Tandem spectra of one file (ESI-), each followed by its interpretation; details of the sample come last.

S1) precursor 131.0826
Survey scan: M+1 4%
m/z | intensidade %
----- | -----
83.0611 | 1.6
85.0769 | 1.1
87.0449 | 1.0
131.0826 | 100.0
Composition C5H11N2O2-; not identified further. Likely class: Carboxylic acids and derivatives. (p = 1.00). Eluted at 22.6 min.
Peaks: 131.0826 = precursor; 87.0449 = C4H7O2- (CH4N2 lost); 85.0769 = C4H9N2- (CH2O2 lost); 83.0611 = C4H7N2- (CH4O2 lost)

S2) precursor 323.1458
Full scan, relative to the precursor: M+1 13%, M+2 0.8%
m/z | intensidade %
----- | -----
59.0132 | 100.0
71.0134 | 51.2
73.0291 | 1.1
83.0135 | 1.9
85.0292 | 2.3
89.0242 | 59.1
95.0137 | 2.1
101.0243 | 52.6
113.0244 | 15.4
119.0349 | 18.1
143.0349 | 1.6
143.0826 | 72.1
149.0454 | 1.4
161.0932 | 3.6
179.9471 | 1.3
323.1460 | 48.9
Composition C12H23N2O8-; not identified further. (p = 0.99). Eluted at 22.8 min.
Peaks: 323.1460 = precursor; 143.0826 = C6H11N2O2-; 119.0349 = C4H7O4-; 113.0244 = C5H5O3-; 101.0243 = C4H5O3-; 89.0242 = C3H5O3-; 71.0134 = C3H3O2-; 59.0132 = C2H3O2-

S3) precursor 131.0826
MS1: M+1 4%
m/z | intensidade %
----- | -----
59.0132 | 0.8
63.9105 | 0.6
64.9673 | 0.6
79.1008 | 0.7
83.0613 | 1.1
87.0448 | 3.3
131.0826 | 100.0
Composition C5H11N2O2-; not identified further. (p = 1.00). Eluted at 23.0 min.
Peaks: 131.0826 = precursor; 87.0448 = C4H7O2- (CH4N2 lost); 83.0613 = C4H7N2- (CH4O2 lost); 59.0132 = C2H3O2- (C3H8N2 lost)

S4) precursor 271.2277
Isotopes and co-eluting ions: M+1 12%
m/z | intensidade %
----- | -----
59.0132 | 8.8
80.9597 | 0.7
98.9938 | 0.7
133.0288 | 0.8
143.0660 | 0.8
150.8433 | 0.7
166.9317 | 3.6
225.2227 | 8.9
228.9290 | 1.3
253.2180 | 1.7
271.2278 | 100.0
Composition C16H31O3-; not identified further. Likely class: Fatty Acyls. (p = 0.98). Eluted at 42.0 min.
Peaks: 271.2278 = precursor; 253.2180 = C16H29O2- (H2O lost); 225.2227 = C15H29O- (CH2O2 lost); 59.0132 = C2H3O2-

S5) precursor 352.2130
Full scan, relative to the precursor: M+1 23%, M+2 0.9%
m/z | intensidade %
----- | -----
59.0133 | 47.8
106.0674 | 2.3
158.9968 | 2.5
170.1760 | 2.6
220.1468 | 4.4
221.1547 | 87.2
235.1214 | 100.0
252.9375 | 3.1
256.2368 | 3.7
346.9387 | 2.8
Precursor ion composition C19H30NO5-; no structure assigned. Eluted at 42.1 min.
Peaks: 235.1214 = C13H17NO3-•; 221.1547 = C14H21O2-; 59.0133 = C2H3O2-

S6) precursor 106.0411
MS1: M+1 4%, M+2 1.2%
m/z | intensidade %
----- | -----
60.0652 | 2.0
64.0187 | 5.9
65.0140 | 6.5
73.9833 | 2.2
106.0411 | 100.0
Likely formula C5H5N3 ([M-H]-, ion C5H4N3-). (p = 0.91). Eluted at 42.2 min.
Peaks: 106.0411 = precursor; 65.0140 = C3HN2- (C2H3N lost); 64.0187 = C4H2N- (CH2N2 lost)

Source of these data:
Organism or sample type: Mus musculus
Instrument: Thermo Exactive Plus Orbitrap
Genotype: wild type
Method: HILIC, negative mode
Material: bone marrow-derived macrophages
Treatment: cystine starvation plus LPS
Time: 9 h
Run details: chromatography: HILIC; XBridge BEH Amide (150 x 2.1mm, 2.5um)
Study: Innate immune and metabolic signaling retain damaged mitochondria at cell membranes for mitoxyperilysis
